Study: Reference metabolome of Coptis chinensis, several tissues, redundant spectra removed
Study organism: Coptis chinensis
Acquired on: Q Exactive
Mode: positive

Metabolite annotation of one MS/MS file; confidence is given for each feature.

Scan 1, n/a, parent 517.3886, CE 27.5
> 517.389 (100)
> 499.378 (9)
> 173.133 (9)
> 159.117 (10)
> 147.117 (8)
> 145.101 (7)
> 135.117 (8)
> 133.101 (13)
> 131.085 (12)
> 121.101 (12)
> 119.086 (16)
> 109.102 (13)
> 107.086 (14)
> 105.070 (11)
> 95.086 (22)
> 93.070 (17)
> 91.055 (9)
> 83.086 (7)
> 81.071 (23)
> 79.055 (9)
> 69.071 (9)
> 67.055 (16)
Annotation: Ion formula C32H53O5+; adduct and structure open. Estimated probability 0.98.
Peak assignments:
  67.055 = C5H7+
  69.071 = C5H9+
  79.055 = C6H7+
  81.071 = C6H9+
  83.086 = C6H11+
  91.055 = C7H7+
  93.070 = C7H9+
  95.086 = C7H11+
  105.070 = C8H9+
  107.086 = C8H11+
  109.102 = C8H13+
  119.086 = C9H11+
  121.101 = C9H13+
  131.085 = C10H11+
  133.101 = C10H13+
  135.117 = C10H15+
  145.101 = C11H13+
  147.117 = C11H15+
  159.117 = C12H15+
  173.133 = C13H17+
  499.378 = C32H51O4+
  517.389 = C32H53O5+ (precursor)

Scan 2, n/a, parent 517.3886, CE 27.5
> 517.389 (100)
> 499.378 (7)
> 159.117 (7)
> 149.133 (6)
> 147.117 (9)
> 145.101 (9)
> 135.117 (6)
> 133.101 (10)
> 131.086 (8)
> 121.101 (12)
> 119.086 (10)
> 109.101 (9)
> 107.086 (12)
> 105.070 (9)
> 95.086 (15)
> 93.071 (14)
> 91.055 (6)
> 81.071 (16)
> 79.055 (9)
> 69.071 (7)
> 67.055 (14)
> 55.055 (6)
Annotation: Ion formula C32H53O5+; adduct and structure open. Estimated probability 0.98.
Peak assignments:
  55.055 = C4H7+
  67.055 = C5H7+
  69.071 = C5H9+
  79.055 = C6H7+
  81.071 = C6H9+
  91.055 = C7H7+
  93.071 = C7H9+
  95.086 = C7H11+
  105.070 = C8H9+
  107.086 = C8H11+
  109.101 = C8H13+
  119.086 = C9H11+
  121.101 = C9H13+
  131.086 = C10H11+
  133.101 = C10H13+
  135.117 = C10H15+
  145.101 = C11H13+
  147.117 = C11H15+
  149.133 = C11H17+
  159.117 = C12H15+
  499.378 = C32H51O4+
  517.389 = C32H53O5+ (precursor)

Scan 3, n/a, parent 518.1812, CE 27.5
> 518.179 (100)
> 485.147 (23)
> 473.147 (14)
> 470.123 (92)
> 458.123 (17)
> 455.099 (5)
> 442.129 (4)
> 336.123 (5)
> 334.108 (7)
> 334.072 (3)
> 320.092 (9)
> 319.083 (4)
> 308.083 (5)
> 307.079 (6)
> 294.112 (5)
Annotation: Unassigned.

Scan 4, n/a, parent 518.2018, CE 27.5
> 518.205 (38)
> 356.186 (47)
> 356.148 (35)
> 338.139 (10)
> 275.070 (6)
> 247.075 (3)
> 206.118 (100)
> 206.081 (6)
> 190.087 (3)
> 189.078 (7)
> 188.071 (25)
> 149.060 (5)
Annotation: Tentative composition C26H32NO10+. Estimated probability 0.51.
Peak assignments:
  149.060 = C9H9O2+
  188.071 = C11H10NO2+
  206.081 = C11H12NO3+
  206.118 = C12H16NO2+
  275.070 = C18H11O3+
  338.139 = C20H20NO4+
  356.148 = C17H24O8+•
  356.186 = C21H26NO4+
  518.205 = C26H32NO10+ (precursor)

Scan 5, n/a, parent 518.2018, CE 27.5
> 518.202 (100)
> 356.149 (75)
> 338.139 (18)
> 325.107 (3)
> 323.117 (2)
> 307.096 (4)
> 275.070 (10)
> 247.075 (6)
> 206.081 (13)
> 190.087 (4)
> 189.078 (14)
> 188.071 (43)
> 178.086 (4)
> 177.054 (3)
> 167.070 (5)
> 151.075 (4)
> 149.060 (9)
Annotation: Likely formula C26H31NO10 ([M+H]+, ion C26H32NO10+). Class: Organooxygen compounds. Estimated probability 0.99.
Peak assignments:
  149.060 = C9H9O2+
  151.075 = C9H11O2+
  167.070 = C9H11O3+
  178.086 = C10H12NO2+
  188.071 = C11H10NO2+
  189.078 = C11H11NO2+•
  190.087 = C11H12NO2+
  206.081 = C11H12NO3+
  247.075 = C17H11O2+
  275.070 = C18H11O3+
  307.096 = C19H15O4+
  338.139 = C20H20NO4+
  356.149 = C20H22NO5+
  518.202 = C26H32NO10+ (precursor)

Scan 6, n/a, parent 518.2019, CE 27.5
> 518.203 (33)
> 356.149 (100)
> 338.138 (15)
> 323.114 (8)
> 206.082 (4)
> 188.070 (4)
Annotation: Likely formula C26H31NO10 ([M+H]+, ion C26H32NO10+). Class: Organooxygen compounds. Estimated probability 0.94.
Peak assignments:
  206.082 = C11H12NO3+
  338.138 = C20H20NO4+
  356.149 = C20H22NO5+
  518.203 = C26H32NO10+ (precursor)

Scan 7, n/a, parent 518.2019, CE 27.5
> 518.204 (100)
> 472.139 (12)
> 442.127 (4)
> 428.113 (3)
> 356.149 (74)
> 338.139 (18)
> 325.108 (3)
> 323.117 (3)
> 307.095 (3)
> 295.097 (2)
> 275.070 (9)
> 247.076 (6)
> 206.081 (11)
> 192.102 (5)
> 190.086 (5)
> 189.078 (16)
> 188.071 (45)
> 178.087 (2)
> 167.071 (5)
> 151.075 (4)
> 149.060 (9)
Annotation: Likely formula C26H31NO10 ([M+H]+, ion C26H32NO10+). Class: Organooxygen compounds. Estimated probability 0.98.
Peak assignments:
  149.060 = C9H9O2+
  151.075 = C9H11O2+
  167.071 = C9H11O3+
  188.071 = C11H10NO2+
  189.078 = C11H11NO2+•
  190.086 = C11H12NO2+
  192.102 = C11H14NO2+
  206.081 = C11H12NO3+
  247.076 = C17H11O2+
  275.070 = C18H11O3+
  325.108 = C19H17O5+
  338.139 = C20H20NO4+
  356.149 = C20H22NO5+
  518.204 = C26H32NO10+ (precursor)

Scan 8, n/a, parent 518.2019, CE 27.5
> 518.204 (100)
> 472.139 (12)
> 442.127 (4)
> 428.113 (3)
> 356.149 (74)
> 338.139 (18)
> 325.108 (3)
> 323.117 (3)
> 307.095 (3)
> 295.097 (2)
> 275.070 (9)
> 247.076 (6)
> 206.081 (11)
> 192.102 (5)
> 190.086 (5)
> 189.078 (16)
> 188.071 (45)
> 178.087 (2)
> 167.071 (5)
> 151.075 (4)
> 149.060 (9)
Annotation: Likely formula C26H31NO10 ([M+H]+, ion C26H32NO10+). Class: Organooxygen compounds. Estimated probability 0.98.
Peak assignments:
  149.060 = C9H9O2+
  151.075 = C9H11O2+
  167.071 = C9H11O3+
  188.071 = C11H10NO2+
  189.078 = C11H11NO2+•
  190.086 = C11H12NO2+
  192.102 = C11H14NO2+
  206.081 = C11H12NO3+
  247.076 = C17H11O2+
  275.070 = C18H11O3+
  325.108 = C19H17O5+
  338.139 = C20H20NO4+
  356.149 = C20H22NO5+
  518.204 = C26H32NO10+ (precursor)

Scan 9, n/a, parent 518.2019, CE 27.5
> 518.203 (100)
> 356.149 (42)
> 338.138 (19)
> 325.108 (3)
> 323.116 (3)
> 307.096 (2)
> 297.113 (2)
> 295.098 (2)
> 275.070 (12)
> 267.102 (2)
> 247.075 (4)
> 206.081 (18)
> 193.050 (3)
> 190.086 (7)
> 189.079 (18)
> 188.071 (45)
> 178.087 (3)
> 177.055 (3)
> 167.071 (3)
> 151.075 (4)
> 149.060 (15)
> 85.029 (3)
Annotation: Likely formula C26H31NO10 ([M+H]+, ion C26H32NO10+). Class: Organooxygen compounds. Estimated probability 0.98.
Peak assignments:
  85.029 = C4H5O2+
  149.060 = C9H9O2+
  151.075 = C9H11O2+
  167.071 = C9H11O3+
  177.055 = C10H9O3+
  178.087 = C10H12NO2+
  188.071 = C11H10NO2+
  189.079 = C11H11NO2+•
  190.086 = C11H12NO2+
  193.050 = C10H9O4+
  206.081 = C11H12NO3+
  247.075 = C17H11O2+
  267.102 = C17H15O3+
  275.070 = C18H11O3+
  295.098 = C18H15O4+
  297.113 = C18H17O4+
  307.096 = C19H15O4+
  325.108 = C19H17O5+
  338.138 = C20H20NO4+
  356.149 = C20H22NO5+
  518.203 = C26H32NO10+ (precursor)

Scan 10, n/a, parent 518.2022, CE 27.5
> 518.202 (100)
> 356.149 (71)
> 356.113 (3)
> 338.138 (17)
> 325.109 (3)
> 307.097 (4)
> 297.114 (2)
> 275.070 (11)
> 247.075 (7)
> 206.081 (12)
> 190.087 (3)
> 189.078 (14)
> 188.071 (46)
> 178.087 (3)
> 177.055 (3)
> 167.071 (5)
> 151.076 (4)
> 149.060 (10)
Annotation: Ion formula C26H32NO10+; adduct and structure open. Class: Organooxygen compounds. Estimated probability 1.00.
Peak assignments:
  149.060 = C9H9O2+
  151.076 = C9H11O2+
  167.071 = C9H11O3+
  188.071 = C11H10NO2+
  189.078 = C11H11NO2+•
  190.087 = C11H12NO2+
  206.081 = C11H12NO3+
  247.075 = C17H11O2+
  275.070 = C18H11O3+
  307.097 = C19H15O4+
  338.138 = C20H20NO4+
  356.113 = C19H18NO6+
  356.149 = C20H22NO5+
  518.202 = C26H32NO10+ (precursor)

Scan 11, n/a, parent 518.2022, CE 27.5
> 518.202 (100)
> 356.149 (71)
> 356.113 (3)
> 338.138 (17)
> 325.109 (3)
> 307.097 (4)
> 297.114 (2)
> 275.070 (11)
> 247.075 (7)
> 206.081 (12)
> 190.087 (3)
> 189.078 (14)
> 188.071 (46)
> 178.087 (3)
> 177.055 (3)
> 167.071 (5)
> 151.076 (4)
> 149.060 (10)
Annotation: Ion formula C26H32NO10+; adduct and structure open. Class: Organooxygen compounds. Estimated probability 1.00.
Peak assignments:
  149.060 = C9H9O2+
  151.076 = C9H11O2+
  167.071 = C9H11O3+
  188.071 = C11H10NO2+
  189.078 = C11H11NO2+•
  190.087 = C11H12NO2+
  206.081 = C11H12NO3+
  247.075 = C17H11O2+
  275.070 = C18H11O3+
  307.097 = C19H15O4+
  338.138 = C20H20NO4+
  356.113 = C19H18NO6+
  356.149 = C20H22NO5+
  518.202 = C26H32NO10+ (precursor)

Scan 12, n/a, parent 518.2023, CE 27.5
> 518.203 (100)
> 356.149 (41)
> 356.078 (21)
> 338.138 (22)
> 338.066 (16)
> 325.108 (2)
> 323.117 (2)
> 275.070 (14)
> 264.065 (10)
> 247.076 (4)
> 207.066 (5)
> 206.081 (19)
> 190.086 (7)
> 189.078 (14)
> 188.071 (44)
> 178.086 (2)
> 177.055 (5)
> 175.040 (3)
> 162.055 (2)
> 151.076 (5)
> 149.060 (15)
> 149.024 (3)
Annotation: Likely formula C26H31NO10 ([M+H]+, ion C26H32NO10+). Class: Organooxygen compounds. Estimated probability 0.95.
Peak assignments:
  149.024 = C8H5O3+
  149.060 = C9H9O2+
  151.076 = C9H11O2+
  175.040 = C10H7O3+
  177.055 = C10H9O3+
  188.071 = C11H10NO2+
  189.078 = C11H11NO2+•
  190.086 = C11H12NO2+
  206.081 = C11H12NO3+
  207.066 = C11H11O4+
  247.076 = C17H11O2+
  264.065 = C16H10NO3+
  275.070 = C18H11O3+
  338.138 = C20H20NO4+
  356.078 = C18H14NO7+
  356.149 = C20H22NO5+
  518.203 = C26H32NO10+ (precursor)

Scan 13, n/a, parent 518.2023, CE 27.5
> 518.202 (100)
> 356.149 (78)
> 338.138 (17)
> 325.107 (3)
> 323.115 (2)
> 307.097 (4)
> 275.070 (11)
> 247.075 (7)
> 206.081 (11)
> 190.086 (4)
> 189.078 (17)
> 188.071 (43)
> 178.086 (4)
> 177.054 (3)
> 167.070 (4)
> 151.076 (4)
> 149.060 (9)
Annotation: Likely formula C26H31NO10 ([M+H]+, ion C26H32NO10+). Class: Organooxygen compounds. Estimated probability 0.99.
Peak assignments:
  149.060 = C9H9O2+
  151.076 = C9H11O2+
  167.070 = C9H11O3+
  178.086 = C10H12NO2+
  188.071 = C11H10NO2+
  189.078 = C11H11NO2+•
  190.086 = C11H12NO2+
  206.081 = C11H12NO3+
  247.075 = C17H11O2+
  275.070 = C18H11O3+
  307.097 = C19H15O4+
  325.107 = C19H17O5+
  338.138 = C20H20NO4+
  356.149 = C20H22NO5+
  518.202 = C26H32NO10+ (precursor)

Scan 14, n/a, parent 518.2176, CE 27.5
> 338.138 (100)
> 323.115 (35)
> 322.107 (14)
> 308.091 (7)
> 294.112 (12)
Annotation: Ion formula C30H32NO7+; adduct and structure open. Class: Isoquinolines and derivatives. Estimated probability 0.92.
Peak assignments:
  294.112 = C18H16NO3+
  308.091 = C18H14NO4+
  322.107 = C19H16NO4+
  323.115 = C19H17NO4+•
  338.138 = C20H20NO4+

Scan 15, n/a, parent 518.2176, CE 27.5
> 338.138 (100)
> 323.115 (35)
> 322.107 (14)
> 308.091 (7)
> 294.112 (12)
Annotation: Ion formula C30H32NO7+; adduct and structure open. Class: Isoquinolines and derivatives. Estimated probability 0.92.
Peak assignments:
  294.112 = C18H16NO3+
  308.091 = C18H14NO4+
  322.107 = C19H16NO4+
  323.115 = C19H17NO4+•
  338.138 = C20H20NO4+

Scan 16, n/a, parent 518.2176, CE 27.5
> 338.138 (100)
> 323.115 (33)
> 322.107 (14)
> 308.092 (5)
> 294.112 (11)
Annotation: Ion formula C30H32NO7+; adduct and structure open. Class: Isoquinolines and derivatives. Estimated probability 0.92.
Peak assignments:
  294.112 = C18H16NO3+
  308.092 = C18H14NO4+
  322.107 = C19H16NO4+
  323.115 = C19H17NO4+•
  338.138 = C20H20NO4+

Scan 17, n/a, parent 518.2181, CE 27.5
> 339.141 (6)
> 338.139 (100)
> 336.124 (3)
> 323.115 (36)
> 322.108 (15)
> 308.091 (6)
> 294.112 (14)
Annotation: Ion formula C30H32NO7+; adduct and structure open. Class: Isoquinolines and derivatives. Estimated probability 0.92.
Peak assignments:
  294.112 = C18H16NO3+
  308.091 = C18H14NO4+
  322.108 = C19H16NO4+
  323.115 = C19H17NO4+•
  338.139 = C20H20NO4+

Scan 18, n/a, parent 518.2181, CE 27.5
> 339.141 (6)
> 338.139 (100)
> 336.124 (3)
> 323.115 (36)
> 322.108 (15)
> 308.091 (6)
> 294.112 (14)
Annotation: Ion formula C30H32NO7+; adduct and structure open. Class: Isoquinolines and derivatives. Estimated probability 0.92.
Peak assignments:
  294.112 = C18H16NO3+
  308.091 = C18H14NO4+
  322.108 = C19H16NO4+
  323.115 = C19H17NO4+•
  338.139 = C20H20NO4+

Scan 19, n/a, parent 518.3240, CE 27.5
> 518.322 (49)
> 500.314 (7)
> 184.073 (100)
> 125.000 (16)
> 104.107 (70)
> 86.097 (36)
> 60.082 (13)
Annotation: LPC 18:3, C26H48NO7P, [M+H]+; lysophosphatidylcholine by its class-specific fragments.
Peak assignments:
  60.082 = C3H10N+
  86.097 = C5H12N+
  104.107 = C5H14NO+
  125.000 = C2H6O4P+
  184.073 = C5H15NO4P+
  500.314 = C26H47NO6P+
  518.322 = C26H49NO7P+ (precursor)

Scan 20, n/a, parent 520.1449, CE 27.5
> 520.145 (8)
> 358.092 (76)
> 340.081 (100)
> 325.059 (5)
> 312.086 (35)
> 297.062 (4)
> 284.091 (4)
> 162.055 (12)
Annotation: Ion formula C24H26NO12+; adduct and structure open. Estimated probability 1.00.
Peak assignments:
  162.055 = C9H8NO2+
  312.086 = C17H14NO5+
  340.081 = C18H14NO6+
  358.092 = C18H16NO7+
  520.145 = C24H26NO12+ (precursor)

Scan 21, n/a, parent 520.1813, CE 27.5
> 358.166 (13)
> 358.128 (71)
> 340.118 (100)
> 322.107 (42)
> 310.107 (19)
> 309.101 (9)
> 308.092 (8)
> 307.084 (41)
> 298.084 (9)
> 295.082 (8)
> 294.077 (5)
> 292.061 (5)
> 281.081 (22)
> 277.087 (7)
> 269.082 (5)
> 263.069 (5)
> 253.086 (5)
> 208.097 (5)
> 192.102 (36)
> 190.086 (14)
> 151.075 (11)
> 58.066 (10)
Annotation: Ion formula C25H30NO11+; adduct and structure open. Estimated probability 0.98.
Peak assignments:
  58.066 = C3H8N+
  151.075 = C9H11O2+
  190.086 = C11H12NO2+
  192.102 = C11H14NO2+
  208.097 = C11H14NO3+
  253.086 = C16H13O3+
  269.082 = C16H13O4+
  277.087 = C18H13O3+
  281.081 = C17H13O4+
  294.077 = C17H12NO4+
  295.082 = C14H15O7+
  307.084 = C18H13NO4+•
  308.092 = C18H14NO4+
  310.107 = C18H16NO4+
  322.107 = C19H16NO4+
  340.118 = C19H18NO5+
  358.128 = C19H20NO6+
  358.166 = C20H24NO5+

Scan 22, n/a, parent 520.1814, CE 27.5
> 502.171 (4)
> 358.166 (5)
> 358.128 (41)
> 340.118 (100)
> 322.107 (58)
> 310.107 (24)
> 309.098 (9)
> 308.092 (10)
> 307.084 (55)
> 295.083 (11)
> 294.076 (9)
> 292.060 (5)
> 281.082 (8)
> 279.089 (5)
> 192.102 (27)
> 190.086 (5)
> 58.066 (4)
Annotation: Ion formula C25H30NO11+; adduct and structure open. Estimated probability 0.98.
Peak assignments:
  58.066 = C3H8N+
  190.086 = C11H12NO2+
  192.102 = C11H14NO2+
  281.082 = C17H13O4+
  294.076 = C17H12NO4+
  295.083 = C17H13NO4+•
  307.084 = C18H13NO4+•
  308.092 = C18H14NO4+
  309.098 = C15H17O7+
  310.107 = C18H16NO4+
  322.107 = C19H16NO4+
  340.118 = C19H18NO5+
  358.128 = C19H20NO6+
  358.166 = C20H24NO5+

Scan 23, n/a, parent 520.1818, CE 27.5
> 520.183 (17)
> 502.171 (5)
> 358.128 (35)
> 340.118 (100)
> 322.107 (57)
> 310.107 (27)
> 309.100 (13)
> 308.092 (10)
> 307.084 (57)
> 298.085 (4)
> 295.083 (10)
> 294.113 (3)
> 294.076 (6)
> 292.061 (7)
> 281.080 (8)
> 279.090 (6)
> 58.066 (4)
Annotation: Ion formula C25H30NO11+; adduct and structure open. Estimated probability 0.98.
Peak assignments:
  281.080 = C17H13O4+
  294.076 = C17H12NO4+
  307.084 = C18H13NO4+•
  308.092 = C18H14NO4+
  309.100 = C18H15NO4+•
  310.107 = C18H16NO4+
  322.107 = C19H16NO4+
  340.118 = C19H18NO5+
  358.128 = C19H20NO6+
  502.171 = C25H28NO10+
  520.183 = C25H30NO11+ (precursor)

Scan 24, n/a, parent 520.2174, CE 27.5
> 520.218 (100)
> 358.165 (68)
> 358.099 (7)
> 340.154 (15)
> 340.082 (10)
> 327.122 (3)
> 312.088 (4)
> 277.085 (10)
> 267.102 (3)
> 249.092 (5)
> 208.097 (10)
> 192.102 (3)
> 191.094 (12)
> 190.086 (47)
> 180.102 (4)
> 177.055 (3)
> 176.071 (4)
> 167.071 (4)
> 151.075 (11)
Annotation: Likely formula C26H33NO10 ([M+H]+, ion C26H34NO10+). Class: Organooxygen compounds. Estimated probability 0.98.
Peak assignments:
  151.075 = C9H11O2+
  167.071 = C9H11O3+
  176.071 = C10H10NO2+
  177.055 = C10H9O3+
  180.102 = C10H14NO2+
  190.086 = C11H12NO2+
  191.094 = C11H13NO2+•
  192.102 = C11H14NO2+
  208.097 = C11H14NO3+
  249.092 = C17H13O2+
  267.102 = C17H15O3+
  277.085 = C18H13O3+
  327.122 = C19H19O5+
  340.154 = C20H22NO4+
  358.165 = C20H24NO5+
  520.218 = C26H34NO10+ (precursor)

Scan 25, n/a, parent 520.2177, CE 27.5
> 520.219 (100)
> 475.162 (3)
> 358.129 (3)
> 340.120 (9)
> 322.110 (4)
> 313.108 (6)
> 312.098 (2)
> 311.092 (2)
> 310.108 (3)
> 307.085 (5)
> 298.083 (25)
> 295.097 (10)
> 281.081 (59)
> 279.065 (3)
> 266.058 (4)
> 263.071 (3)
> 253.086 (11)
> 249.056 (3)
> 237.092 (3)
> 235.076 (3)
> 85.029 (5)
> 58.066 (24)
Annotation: Likely formula C26H33NO10 ([M+H]+, ion C26H34NO10+). Estimated probability 0.91.
Peak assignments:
  58.066 = C3H8N+
  85.029 = C4H5O2+
  235.076 = C16H11O2+
  237.092 = C16H13O2+
  249.056 = C16H9O3+
  253.086 = C16H13O3+
  263.071 = C17H11O3+
  279.065 = C17H11O4+
  281.081 = C17H13O4+
  295.097 = C18H15O4+
  298.083 = C17H14O5+•
  310.108 = C18H16NO4+
  313.108 = C18H17O5+
  358.129 = C19H20NO6+
  475.162 = C24H27O10+
  520.219 = C26H34NO10+ (precursor)
